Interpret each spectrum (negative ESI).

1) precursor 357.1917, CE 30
50.9156 28
54.9128 31
59.0140 100 C2H3O2-
87.0085 62 C3H3O3-
143.0726 28
Ion formula C18H29O7-; adduct and structure open. Retention 1064 s.

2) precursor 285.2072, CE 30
59.0139 100 C2H3O2-
121.0298 80 C7H5O2-
281.1791 20
285.2083 61 C16H29O4- precursor
Ion formula C16H29O4-; adduct and structure open. Retention 1060 s.

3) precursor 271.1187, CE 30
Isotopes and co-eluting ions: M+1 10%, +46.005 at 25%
59.0137 51 C2H3O2-
87.0088 49 C3H3O3-
183.1036 38 C10H15O3-
271.1191 100 C13H19O6- precursor
Ion formula C13H19O6-; adduct and structure open. Retention 1066 s.

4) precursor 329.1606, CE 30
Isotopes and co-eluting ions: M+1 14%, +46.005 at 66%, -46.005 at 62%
57.0349 29 C3H5O-
59.0140 100 C2H3O2-
87.0087 46 C3H3O3-
170.8167 22
329.1615 88 C16H25O7- precursor
Ion formula C16H25O7-; adduct and structure open. Retention 1063 s.

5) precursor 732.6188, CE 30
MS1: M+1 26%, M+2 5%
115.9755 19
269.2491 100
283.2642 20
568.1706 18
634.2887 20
Unknown. Retention 1062 s.

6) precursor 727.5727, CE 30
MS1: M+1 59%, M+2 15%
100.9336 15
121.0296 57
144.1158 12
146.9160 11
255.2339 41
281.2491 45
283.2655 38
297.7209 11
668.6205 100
Not annotated. Retention 1062 s.

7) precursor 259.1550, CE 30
59.0139 64 C2H3O2-
87.0087 100 C3H3O3-
99.0453 23 C5H7O2-
115.0928 18
142.1400 21
220.8963 21
259.1559 55 C13H23O5- precursor
Ion formula C13H23O5-; adduct and structure open. Retention 1063 s.

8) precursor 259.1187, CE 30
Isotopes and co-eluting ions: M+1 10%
57.0347 34 C3H5O-
59.0139 62 C2H3O2-
87.0089 95 C3H3O3-
99.0453 28 C5H7O2-
105.9969 22
201.1553 25
259.1194 100 C12H19O6- precursor
Ion formula C12H19O6-; adduct and structure open. Retention 1066 s.

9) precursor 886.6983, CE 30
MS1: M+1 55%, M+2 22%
101.0245 38 C4H5O3-
113.0245 22 C5H5O3-
119.0349 48 C4H7O4-
143.0358 8 C6H7O4-
149.0457 6 C5H9O5-
179.0566 10 C6H11O6-
266.2497 6 C17H32NO-
281.2495 7 C18H33O2-
351.3643 6 C24H47O-
362.2032 5
399.8993 6
422.4041 11
646.6138 83 C42H80NO3-
647.6157 15
664.6250 50 C42H82NO4-
826.6768 100 C48H92NO9-
827.6788 18
Ion C50H96NO11-, likely [M+CH3COO]- of C48H93NO9; structure open. Retention 1061 s.

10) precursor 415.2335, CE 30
59.0138 100 C2H3O2-
73.8904 25
87.0086 35 C3H3O3-
126.8330 20
210.0381 19
Ion formula C21H35O8-; adduct and structure open. Retention 1063 s.

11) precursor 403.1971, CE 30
59.0137 100 C2H3O2-
87.0088 24 C3H3O3-
97.0667 26 C6H9O-
112.9850 20
113.0608 26 C6H9O2-
271.1650 20
Ion formula C19H31O9-; adduct and structure open. Retention 1060 s.

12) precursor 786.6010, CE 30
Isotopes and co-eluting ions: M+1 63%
84.9910 3
85.9634 2
97.0261 2
97.0343 2
140.0122 4
148.9529 14 C2NO5P-•
196.0383 4 C5H11NO5P-
253.2169 3
267.2339 11 C17H31O2-
281.2089 4
281.2489 100 C18H33O2-
282.2531 4
295.2655 6
325.3116 24 C21H41O2-
339.3294 3
421.2840 2
512.7000 2
522.3569 4 C26H53NO7P-
786.6034 11 C44H85NO8P- precursor
Lipid: PE 18:1_21:0 (C44H86NO8P, [M-H]-). Retention 1067 s.

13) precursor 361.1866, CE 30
57.0348 37 C3H5O-
59.0138 100 C2H3O2-
88.9895 27
268.9157 27
Ion formula C17H29O8-; adduct and structure open. Retention 1063 s.

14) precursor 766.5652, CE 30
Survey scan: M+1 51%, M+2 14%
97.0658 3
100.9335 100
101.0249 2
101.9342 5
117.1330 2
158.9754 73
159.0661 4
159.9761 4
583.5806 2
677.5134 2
No annotation. Retention 1064 s.

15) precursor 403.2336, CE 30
59.0138 100 C2H3O2-
99.0454 22 C5H7O2-
113.0608 31 C6H9O2-
301.7689 20
Ion formula C20H35O8-; adduct and structure open. Retention 1063 s.

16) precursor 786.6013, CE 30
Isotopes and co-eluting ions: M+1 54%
140.0124 3
196.0381 2
267.2335 1
281.2488 100 C18H33O2-
282.2526 5
295.2646 3
309.2807 1
325.3113 32 C21H41O2-
326.3148 2
361.1309 2
522.3590 4
786.6033 10 C44H85NO8P- precursor
phosphatidylethanolamine; PE 18:1_21:0; C44H86NO8P; [M-H]-. Double-bond positions are not determined. Retention 1061 s.

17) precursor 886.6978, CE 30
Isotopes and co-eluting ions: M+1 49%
101.0250 45 C4H5O3-
118.8637 24
119.0349 49 C4H7O4-
131.0364 26
543.8102 27
557.6745 31
646.6164 100 C42H80NO3-
756.6105 32
826.6776 54 C48H92NO9-
845.4685 27
[M+HCOO]- of HexCer 43:1;O3, C49H95NO9. Retention 1067 s.

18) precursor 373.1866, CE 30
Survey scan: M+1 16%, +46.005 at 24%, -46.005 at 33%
56.9289 23
59.0138 100 C2H3O2-
87.0090 20 C3H3O3-
113.0614 22 C6H9O2-
Ion formula C18H29O8-; adduct and structure open. Retention 1067 s.

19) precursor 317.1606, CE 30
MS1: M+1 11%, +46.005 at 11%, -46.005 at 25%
57.0347 17 C3H5O-
59.0139 100 C2H3O2-
87.0087 27 C3H3O3-
99.0452 43 C5H7O2-
113.0614 15 C6H9O2-
134.8562 14
235.9729 16
317.1606 24 C15H25O7- precursor
Ion formula C15H25O7-; adduct and structure open. Retention 1066 s.

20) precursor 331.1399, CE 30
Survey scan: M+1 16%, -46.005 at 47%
59.0138 100 C2H3O2-
87.0091 13 C3H3O3-
121.1022 8 C9H13-
127.9556 8
271.1201 20
Ion formula C15H23O8-; adduct and structure open. Retention 1063 s.

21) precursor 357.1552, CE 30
59.0138 100 C2H3O2-
87.0088 81 C3H3O3-
143.0709 45 C7H11O3-
203.8492 46
214.0681 44
269.3368 44
Ion formula C17H25O8-; adduct and structure open. Retention 1067 s.

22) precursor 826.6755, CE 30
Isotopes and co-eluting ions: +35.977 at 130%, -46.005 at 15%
89.0244 81 C3H5O3-
101.0244 60 C4H5O3-
113.0245 34 C5H5O3-
119.0348 64 C4H7O4-
131.0354 7 C5H7O4-
135.0507 8
143.0359 10 C6H7O4-
179.0569 17 C6H11O6-
266.2484 14 C17H32NO-
292.9073 8
295.2633 40
305.2499 22
306.2524 21
307.2488 9 C16H35O5-
351.3636 22 C24H47O-
422.4022 17
646.6152 100 C42H80NO3-
647.6191 17
664.6242 55 C42H82NO4-
665.6187 8
744.5933 20 C46H80O7-•
826.6749 65 C48H92NO9- precursor
Ion formula C48H92NO9-; adduct and structure open. Retention 1064 s.

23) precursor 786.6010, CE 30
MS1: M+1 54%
140.0116 14 C2H7NO4P-
196.0380 3
274.1201 2
281.2141 1
281.2487 100 C18H33O2-
282.2520 76
283.2572 2
295.2658 3
296.2681 5
306.9675 2
310.2839 2
311.2969 3
325.3116 31 C21H41O2-
326.3140 26
361.1330 19
362.1346 2
496.1727 2
522.3615 3
523.3604 3
746.6143 2
[M-H]- of PE 18:1_21:0, C44H86NO8P (rule-based lipid annotation). Retention 1060 s.

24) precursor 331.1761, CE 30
59.0138 100 C2H3O2-
87.0092 8 C3H3O3-
150.0218 8
151.9641 7
271.1188 10 C13H19O6-
331.1787 15 C16H27O7- precursor
Ion formula C16H27O7-; adduct and structure open. Retention 1065 s.

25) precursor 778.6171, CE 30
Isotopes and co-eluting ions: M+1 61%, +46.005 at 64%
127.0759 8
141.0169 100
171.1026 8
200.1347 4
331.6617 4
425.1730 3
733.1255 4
Not annotated. Retention 1066 s.

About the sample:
Source: Caenorhabditis elegans
MS platform: Thermo Orbitrap ID-X Tribrid
Study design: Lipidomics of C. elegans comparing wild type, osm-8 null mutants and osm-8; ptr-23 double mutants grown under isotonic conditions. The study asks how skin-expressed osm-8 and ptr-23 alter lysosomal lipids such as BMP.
Method: negative mode lipidomics, C18
Material: whole worms (day 1 adults)
Medium: NGM plates with OP50, 51 mM NaCl
Time: day 1 adult
Genotype: osm-8(dr170) mutant
Data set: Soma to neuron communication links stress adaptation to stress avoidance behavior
